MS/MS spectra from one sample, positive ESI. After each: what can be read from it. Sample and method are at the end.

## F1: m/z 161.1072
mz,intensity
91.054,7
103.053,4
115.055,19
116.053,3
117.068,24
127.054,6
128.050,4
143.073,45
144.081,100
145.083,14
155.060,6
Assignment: Composition C10H13N2+; not identified further. tR 3.0 min.
Fragment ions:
  144.081: C10H10N+ (NH3 lost)
  143.073: C10H9N+•
  115.055: C9H7+ (CH6N2 lost)
  91.054: C7H7+ (C3H6N2 lost)

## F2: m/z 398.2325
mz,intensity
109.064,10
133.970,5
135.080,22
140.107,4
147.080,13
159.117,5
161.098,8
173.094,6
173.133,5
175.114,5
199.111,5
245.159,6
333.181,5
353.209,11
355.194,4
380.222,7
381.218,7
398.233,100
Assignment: Composition C24H32NO4+; not identified further. tR 4.4 min.
Fragment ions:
  398.233: C24H32NO4+ precursor
  380.222: C24H30NO3+ (H2O lost)
  199.111: C14H15O+
  173.133: C13H17+
  159.117: C12H15+
  147.080: C10H11O+
  140.107: C8H14NO+
  135.080: C9H11O+
  109.064: C7H9O+
Chance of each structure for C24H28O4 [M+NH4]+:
  0.14 C=CCc1cc(C(C)(C)c2ccc(OCC3CO3)cc2)ccc1OCC1CO1
  0.86 other

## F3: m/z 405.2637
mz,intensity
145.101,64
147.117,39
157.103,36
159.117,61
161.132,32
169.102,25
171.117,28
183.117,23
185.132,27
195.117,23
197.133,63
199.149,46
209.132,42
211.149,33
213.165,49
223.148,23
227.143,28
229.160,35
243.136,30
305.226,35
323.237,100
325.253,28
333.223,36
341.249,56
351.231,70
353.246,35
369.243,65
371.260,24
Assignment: C24H37O5+; most likely C24H36O5 as [M+H]+. No structure assigned. Likely class: Steroids and steroid derivatives. tR 5.0 min.
Fragment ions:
  369.243: C24H33O3+ (2 H2O lost)
  351.231: C24H31O2+ (3 H2O lost)
  325.253: C23H33O+ (CH4O4 lost)
  323.237: C23H31O+ (CH6O4 lost)
  305.226: C23H29+
  227.143: C16H19O+
  211.149: C16H19+
  209.132: C16H17+
  199.149: C15H19+
  197.133: C15H17+
  195.117: C15H15+
  185.132: C14H17+
  183.117: C14H15+
  171.117: C13H15+
  161.132: C12H17+
  159.117: C12H15+
  147.117: C11H15+
  145.101: C11H13+
Chance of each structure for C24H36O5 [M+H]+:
  0.28 7beta-hydroxy-3,12-dioxo-5beta-cholan-24-oate, CC(CCC(=O)O)C1CCC2C3C(O)CC4CC(=O)CCC4(C)C3CC(=O)C12C
  0.03 CC(CCC(=O)O)C1CCC2C3CC(=O)C4CC(=O)CCC4(C)C3CC(O)C12C
  0.69 other

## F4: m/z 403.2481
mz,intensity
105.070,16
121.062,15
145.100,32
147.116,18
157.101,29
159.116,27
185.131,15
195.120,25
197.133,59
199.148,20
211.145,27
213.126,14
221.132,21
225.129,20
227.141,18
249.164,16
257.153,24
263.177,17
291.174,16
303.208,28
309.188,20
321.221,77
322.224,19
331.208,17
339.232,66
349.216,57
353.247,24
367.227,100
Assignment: C24H35O5+; most likely C24H34O5 as [M+H]+. No structure assigned. tR 5.2 min.
Fragment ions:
  367.227: C24H31O3+ (2 H2O lost)
  349.216: C24H29O2+ (3 H2O lost)
  339.232: C23H31O2+ (CH2O2 + H2O lost)
  321.221: C23H29O+ (CH6O4 lost)
  291.174: C21H23O+
  221.132: C17H17+
  199.148: C15H19+
  197.133: C15H17+
  159.116: C12H15+
  157.101: C12H13+
  147.116: C11H15+
  105.070: C8H9+
Chance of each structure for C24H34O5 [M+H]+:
  0.13 Dehydrocholic acid, CC(CCC(=O)O)C1CCC2C3C(=O)CC4CC(=O)CCC4(C)C3CC(=O)C12C
  0.10 CC(CCC(=O)O)C1CCC2C3CC(=O)C4CC(=O)CCC4(C)C3CC(=O)C12C
  0.77 other

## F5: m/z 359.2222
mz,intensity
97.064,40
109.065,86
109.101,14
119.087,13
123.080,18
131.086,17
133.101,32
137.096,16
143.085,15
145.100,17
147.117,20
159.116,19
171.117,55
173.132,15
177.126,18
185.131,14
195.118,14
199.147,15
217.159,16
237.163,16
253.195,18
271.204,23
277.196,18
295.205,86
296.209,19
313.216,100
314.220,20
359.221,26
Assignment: C22H31O4+; most likely C22H30O4 as [M+H]+. No structure assigned. tR 5.3 min.
Fragment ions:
  359.221: C22H31O4+ precursor
  313.216: C21H29O2+ (CH2O2 lost)
  295.205: C21H27O+ (CH2O2 + H2O lost)
  277.196: C21H25+ (CH6O4 lost)
  253.195: C19H25+
  237.163: C18H21+
  217.159: C15H21O+
  199.147: C15H19+
  195.118: C15H15+
  173.132: C13H17+
  171.117: C13H15+
  159.116: C12H15+
  147.117: C11H15+
  137.096: C9H13O+
  133.101: C10H13+
  131.086: C10H11+
  123.080: C8H11O+
  109.101: C8H13+
  109.065: C7H9O+
  97.064: C6H9O+
Chance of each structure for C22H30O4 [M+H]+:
  0.04 CC(=O)C1(OC=O)CCC2C3CCC4=CC(=O)CCC4(C)C3CCC21C
  0.04 CC1CC2C3CCC4=CC(=O)CCC4(C)C3CCC2(C)C1C(=O)C(=O)O
  0.03 3-hydroxy-9-oxo-9,10-seco-23,24-bisnor-1,3,5-cholatrienoate, Cc1ccc(O)cc1CCC1C(=O)CCC2(C)C(C(C)C(=O)O)CCC12
  0.03 CC(C(=O)O)C1CCC2C3CCC4=CC(=O)CCC4(C)C3CC(=O)C12C (in silico)
  0.86 other

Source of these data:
Organism or sample type: Acinonyx jubatus
Acquired on: maXis
Health: healthy
Material: feces
Method: C18 positive ESI maXis
Treatment: diet change to new meat diet
Time: DAY 4
Dataset: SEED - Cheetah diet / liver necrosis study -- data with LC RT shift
